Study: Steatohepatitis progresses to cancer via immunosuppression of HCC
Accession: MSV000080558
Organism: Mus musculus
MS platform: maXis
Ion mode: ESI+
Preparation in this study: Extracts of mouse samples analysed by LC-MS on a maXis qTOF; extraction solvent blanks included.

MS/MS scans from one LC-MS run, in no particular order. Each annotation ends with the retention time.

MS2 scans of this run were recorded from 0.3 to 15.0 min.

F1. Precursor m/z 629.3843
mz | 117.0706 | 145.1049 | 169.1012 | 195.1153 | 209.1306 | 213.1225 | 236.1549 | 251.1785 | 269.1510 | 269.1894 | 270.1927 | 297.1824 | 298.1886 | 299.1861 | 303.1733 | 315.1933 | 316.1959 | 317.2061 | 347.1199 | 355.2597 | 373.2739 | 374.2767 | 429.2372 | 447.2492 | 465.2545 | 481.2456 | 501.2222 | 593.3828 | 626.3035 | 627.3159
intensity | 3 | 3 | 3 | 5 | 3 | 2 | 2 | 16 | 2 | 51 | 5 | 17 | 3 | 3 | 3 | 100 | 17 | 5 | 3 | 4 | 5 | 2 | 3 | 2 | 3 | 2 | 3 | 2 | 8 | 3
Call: Ion formula C40H53O6+; adduct and structure open. Retention time: 5.1 min.
Annotated peaks: 373.2739 = C24H37O3+; 355.2597 = C24H35O2+; 315.1933 = C20H27O3+; 297.1824 = C20H25O2+; 269.1894 = C19H25O+; 251.1785 = C19H23+; 195.1153 = C15H15+

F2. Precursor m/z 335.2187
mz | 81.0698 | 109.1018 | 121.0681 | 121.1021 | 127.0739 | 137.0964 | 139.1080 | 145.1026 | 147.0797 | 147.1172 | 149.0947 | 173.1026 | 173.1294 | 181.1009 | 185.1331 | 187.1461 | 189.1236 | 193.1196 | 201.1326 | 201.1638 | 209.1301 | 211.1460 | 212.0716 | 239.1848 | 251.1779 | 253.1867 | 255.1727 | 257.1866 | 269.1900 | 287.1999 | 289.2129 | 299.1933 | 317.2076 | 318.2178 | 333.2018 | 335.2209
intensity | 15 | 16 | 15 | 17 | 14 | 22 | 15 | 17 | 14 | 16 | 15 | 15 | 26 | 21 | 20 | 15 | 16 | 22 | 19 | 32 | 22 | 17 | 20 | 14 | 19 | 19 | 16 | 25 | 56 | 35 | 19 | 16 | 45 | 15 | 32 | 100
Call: Ion formula C20H31O4+; adduct and structure open. Retention time: 4.4 min.
Annotated peaks: 335.2209 = C20H31O4+ (precursor); 317.2076 = C20H29O3+ (H2O lost); 289.2129 = C19H29O2+ (CH2O2 lost); 287.1999 = C19H27O2+ (CH4O2 lost); 269.1900 = C19H25O+ (CH6O3 lost); 257.1866 = C18H25O+ (C2H6O3 lost); 255.1727 = C18H23O+ (C2H8O3 lost); 251.1779 = C19H23+ (CH8O4 lost); 201.1638 = C15H21+; 187.1461 = C14H19+; 185.1331 = C14H17+; 181.1009 = C14H13+; 149.0947 = C10H13O+; 147.1172 = C11H15+; 147.0797 = C10H11O+; 137.0964 = C9H13O+; 127.0739 = C7H11O2+; 121.1021 = C9H13+; 109.1018 = C8H13+; 81.0698 = C6H9+

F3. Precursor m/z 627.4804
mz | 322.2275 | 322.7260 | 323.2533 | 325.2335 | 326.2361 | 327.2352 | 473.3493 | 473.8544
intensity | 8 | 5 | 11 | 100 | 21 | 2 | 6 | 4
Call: Ion formula C34H68NaO8+; adduct and structure open. Likely class: Glycerolipids. Retention time: 8.4 min.
Annotated peaks: 473.3493 = C26H49O7+; 323.2533 = C18H36NaO3+

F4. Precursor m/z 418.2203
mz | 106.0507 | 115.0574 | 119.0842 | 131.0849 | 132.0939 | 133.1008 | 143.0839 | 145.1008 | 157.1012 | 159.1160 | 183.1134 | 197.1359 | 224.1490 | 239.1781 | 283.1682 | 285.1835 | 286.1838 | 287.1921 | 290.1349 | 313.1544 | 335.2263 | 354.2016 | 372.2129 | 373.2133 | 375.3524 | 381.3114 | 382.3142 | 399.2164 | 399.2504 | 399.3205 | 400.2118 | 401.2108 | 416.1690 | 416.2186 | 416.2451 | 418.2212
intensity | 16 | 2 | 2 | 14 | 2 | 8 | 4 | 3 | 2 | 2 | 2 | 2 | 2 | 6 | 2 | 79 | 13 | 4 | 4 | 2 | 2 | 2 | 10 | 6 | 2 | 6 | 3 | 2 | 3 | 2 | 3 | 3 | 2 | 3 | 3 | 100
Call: Ion formula C23H32NO6+; adduct and structure open. Retention time: 4.8 min.
Annotated peaks: 418.2212 = C23H32NO6+ (precursor); 400.2118 = C23H30NO5+ (H2O lost); 372.2129 = C22H30NO4+ (CH2O2 lost); 290.1349 = C16H20NO4+; 285.1835 = C19H25O2+; 239.1781 = C18H23+; 143.0839 = C11H11+; 133.1008 = C10H13+; 131.0849 = C10H11+; 106.0507 = C3H8NO3+

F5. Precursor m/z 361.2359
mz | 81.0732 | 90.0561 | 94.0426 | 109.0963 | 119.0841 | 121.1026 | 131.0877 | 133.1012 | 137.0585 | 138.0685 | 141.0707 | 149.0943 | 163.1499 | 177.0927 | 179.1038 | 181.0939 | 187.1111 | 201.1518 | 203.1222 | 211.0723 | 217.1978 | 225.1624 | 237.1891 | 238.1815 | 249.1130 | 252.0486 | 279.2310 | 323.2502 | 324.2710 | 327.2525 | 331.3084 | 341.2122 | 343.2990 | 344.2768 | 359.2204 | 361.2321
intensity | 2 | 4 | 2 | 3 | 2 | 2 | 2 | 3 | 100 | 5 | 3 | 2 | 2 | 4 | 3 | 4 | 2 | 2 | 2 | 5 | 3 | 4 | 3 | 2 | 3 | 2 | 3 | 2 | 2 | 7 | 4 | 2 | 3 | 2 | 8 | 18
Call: Ion formula C22H33O4+; adduct and structure open. Retention time: 7.0 min.
Annotated peaks: 361.2321 = C22H33O4+ (precursor); 137.0585 = C8H9O2+

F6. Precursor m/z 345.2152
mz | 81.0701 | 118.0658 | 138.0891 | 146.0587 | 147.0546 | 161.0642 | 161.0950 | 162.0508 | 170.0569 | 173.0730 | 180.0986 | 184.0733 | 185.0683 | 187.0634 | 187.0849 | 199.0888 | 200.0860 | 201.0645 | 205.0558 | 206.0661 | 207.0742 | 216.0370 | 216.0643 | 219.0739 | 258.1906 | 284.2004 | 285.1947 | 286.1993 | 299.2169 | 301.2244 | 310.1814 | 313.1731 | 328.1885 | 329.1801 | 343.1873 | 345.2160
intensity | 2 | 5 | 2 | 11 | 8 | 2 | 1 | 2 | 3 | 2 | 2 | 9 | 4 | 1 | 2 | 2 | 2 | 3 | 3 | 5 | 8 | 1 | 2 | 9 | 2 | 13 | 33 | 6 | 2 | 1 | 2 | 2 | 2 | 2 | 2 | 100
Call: C20H29N2O3+; most likely C20H28N2O3 as [M+H]+. No structure assigned. Retention time: 5.7 min.
Annotated peaks: 345.2160 = C20H29N2O3+ (precursor); 328.1885 = C20H26NO3+ (NH3 lost); 310.1814 = C20H24NO2+ (H2O + NH3 lost); 301.2244 = C19H29N2O+ (CO2 lost); 285.1947 = C18H25N2O+ (C2H4O2 lost); 284.2004 = C19H26NO+ (CH3NO2 lost); 219.0739 = C11H11N2O3+; 216.0643 = C12H10NO3+; 207.0742 = C10H11N2O3+; 201.0645 = C11H9N2O2+; 187.0849 = C11H11N2O+; 184.0733 = C12H10NO+; 161.0950 = C11H13O+; 147.0546 = C8H7N2O+; 146.0587 = C9H8NO+; 118.0658 = C8H8N+; 81.0701 = C6H9+

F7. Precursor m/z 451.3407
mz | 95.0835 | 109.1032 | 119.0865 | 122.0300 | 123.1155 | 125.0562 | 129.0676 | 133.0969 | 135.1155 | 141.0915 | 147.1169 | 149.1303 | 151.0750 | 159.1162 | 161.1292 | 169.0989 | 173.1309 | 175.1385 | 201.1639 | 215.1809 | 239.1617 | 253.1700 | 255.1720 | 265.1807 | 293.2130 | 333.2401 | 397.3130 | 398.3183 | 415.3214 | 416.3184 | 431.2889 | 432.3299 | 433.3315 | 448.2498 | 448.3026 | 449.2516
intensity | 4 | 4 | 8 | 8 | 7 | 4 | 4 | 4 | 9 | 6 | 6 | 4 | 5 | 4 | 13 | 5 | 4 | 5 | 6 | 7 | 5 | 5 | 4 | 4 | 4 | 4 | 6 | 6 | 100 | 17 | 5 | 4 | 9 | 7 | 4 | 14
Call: Ion formula C27H47O5+; adduct and structure open. Retention time: 6.6 min.
Annotated peaks: 433.3315 = C27H45O4+ (H2O lost); 415.3214 = C27H43O3+ (2 H2O lost); 333.2401 = C21H33O3+; 293.2130 = C18H29O3+; 239.1617 = C14H23O3+; 215.1809 = C16H23+; 201.1639 = C15H21+; 159.1162 = C12H15+; 151.0750 = C9H11O2+; 147.1169 = C11H15+; 141.0915 = C8H13O2+; 135.1155 = C10H15+; 123.1155 = C9H15+; 119.0865 = C9H11+

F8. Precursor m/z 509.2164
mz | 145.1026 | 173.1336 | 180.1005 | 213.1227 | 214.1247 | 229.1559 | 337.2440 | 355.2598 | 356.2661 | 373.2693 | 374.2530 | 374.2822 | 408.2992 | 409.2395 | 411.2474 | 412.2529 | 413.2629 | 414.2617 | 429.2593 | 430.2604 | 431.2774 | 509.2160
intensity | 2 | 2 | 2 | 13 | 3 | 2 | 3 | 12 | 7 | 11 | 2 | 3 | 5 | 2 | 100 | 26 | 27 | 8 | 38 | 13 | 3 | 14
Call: Level 3: related to the [M+Na]+ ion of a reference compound, CC(CCC(=O)O)C1CCC2C3C(O)CC4CC(OS(=O)(=O)O)CCC4(C)C3CC(O)C12C, with -H2 (-2.0157 Da). Ion C24H38NaO8S+, neutral C24H38O8S. The link is tentative. Retention time: 4.4 min.
Annotated peaks: 509.2160 = C24H38NaO8S+ (precursor); 429.2593 = C24H38NaO5+ (SO3 lost); 413.2629 = C24H38NaO4+ (O4S lost); 411.2474 = C24H36NaO4+ (H2O4S lost); 355.2598 = C22H36NaO2+
